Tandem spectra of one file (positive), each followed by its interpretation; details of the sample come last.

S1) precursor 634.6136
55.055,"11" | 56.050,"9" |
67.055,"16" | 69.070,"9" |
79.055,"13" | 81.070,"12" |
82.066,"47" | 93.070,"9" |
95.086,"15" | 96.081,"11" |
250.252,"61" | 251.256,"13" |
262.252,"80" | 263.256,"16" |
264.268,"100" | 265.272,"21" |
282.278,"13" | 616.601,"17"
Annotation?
Level 3: Cer 41:2;O2 | C41H79NO3 | [M+H]+. RT 293 s.
Peak formulas, by exact mass: 264.268: C18H34N+; 262.252: C18H32N+; 96.081: C6H10N+; 95.086: C7H11+; 93.070: C7H9+; 82.066: C5H8N+; 81.070: C6H9+; 79.055: C6H7+; 69.070: C5H9+; 67.055: C5H7+; 56.050: C3H6N+; 55.055: C4H7+

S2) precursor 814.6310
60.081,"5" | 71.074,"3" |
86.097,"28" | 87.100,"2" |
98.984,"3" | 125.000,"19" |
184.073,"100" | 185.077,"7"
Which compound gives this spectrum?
Level 3: PC 38:2 | C46H88NO8P | [M+H]+. Sum composition; the individual chains are not resolved. RT 294 s.
Peak formulas, by exact mass: 184.073: C5H15NO4P+; 125.000: C2H6O4P+; 86.097: C5H12N+; 60.081: C3H10N+

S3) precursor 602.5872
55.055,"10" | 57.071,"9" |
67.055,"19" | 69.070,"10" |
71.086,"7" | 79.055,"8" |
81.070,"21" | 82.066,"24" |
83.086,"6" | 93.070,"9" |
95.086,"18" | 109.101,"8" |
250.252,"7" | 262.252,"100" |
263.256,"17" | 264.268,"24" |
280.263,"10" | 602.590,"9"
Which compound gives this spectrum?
The ion is C40H76NO2+. Likely class: Fatty Acyls. Estimated probability 1.00. RT 295 s.
Peak formulas, by exact mass: 602.590: C40H76NO2+ precursor; 280.263: C18H34NO+; 264.268: C18H34N+; 262.252: C18H32N+; 109.101: C8H13+; 95.086: C7H11+; 93.070: C7H9+; 83.086: C6H11+; 82.066: C5H8N+; 81.070: C6H9+; 79.055: C6H7+; 71.086: C5H11+; 69.070: C5H9+; 67.055: C5H7+; 57.071: C4H9+; 55.055: C4H7+

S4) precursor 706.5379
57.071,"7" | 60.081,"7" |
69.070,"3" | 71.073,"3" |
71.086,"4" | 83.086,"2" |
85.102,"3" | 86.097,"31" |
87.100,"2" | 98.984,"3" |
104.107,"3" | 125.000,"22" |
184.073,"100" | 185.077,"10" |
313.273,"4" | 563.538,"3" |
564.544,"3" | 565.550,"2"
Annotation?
Lipid: PC 30:0 (C38H76NO8P, [M+H]+). Sum composition; the individual chains are not resolved. RT 296 s.
Peak formulas, by exact mass: 313.273: C19H37O3+; 184.073: C5H15NO4P+; 125.000: C2H6O4P+; 86.097: C5H12N+; 71.086: C5H11+; 60.081: C3H10N+; 57.071: C4H9+

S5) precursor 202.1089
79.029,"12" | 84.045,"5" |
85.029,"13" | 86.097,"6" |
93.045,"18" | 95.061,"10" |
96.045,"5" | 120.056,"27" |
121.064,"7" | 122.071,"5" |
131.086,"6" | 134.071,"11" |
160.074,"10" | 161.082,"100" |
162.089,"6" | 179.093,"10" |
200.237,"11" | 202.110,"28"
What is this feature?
The ion is C10H12N5+. Estimated probability 1.00. RT 296 s.
Peak formulas, by exact mass: 202.110: C10H12N5+ precursor; 161.082: C8H9N4+ loss of C2H3N; 160.074: C8H8N4+•; 134.071: C7H8N3+ loss of C3H4N2; 122.071: C6H8N3+ loss of C4H4N2; 120.056: C6H6N3+ loss of C4H6N2; 95.061: C5H7N2+; 93.045: C5H5N2+; 79.029: C4H3N2+

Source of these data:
Sample origin: Mus musculus
MS platform: Q Exactive Plus
Treatment: vehicle
Health: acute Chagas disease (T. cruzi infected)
Time: 10 days of treatment
Intestine segment position: B
Material: large intestine tissue
Title: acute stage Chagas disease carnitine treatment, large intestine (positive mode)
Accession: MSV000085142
